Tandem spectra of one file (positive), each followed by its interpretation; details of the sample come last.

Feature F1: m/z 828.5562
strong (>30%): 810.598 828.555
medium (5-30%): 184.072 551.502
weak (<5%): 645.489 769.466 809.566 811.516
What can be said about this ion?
Fragments are those of a phosphatidylcholine. Mass fits PC 40:9, C48H78NO8P, as [M+H]+. RT 326 s.

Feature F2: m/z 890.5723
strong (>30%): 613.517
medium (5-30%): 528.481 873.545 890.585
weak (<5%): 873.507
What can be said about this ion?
Level 3: PI 37:4 | C46H81O13P | [M+NH4]+. Only the total of carbons and double bonds is known. RT 331 s.

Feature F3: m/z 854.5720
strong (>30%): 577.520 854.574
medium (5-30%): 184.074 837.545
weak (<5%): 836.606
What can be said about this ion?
Lipid: PI 34:1 (C43H81O13P, [M+NH4]+). RT 336 s.
Fragment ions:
  577.520 C37H69O4+
  854.574 C43H85NO13P+ precursor

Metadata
Method: QTOF positive mode
Run type: pooled QC
Dataset: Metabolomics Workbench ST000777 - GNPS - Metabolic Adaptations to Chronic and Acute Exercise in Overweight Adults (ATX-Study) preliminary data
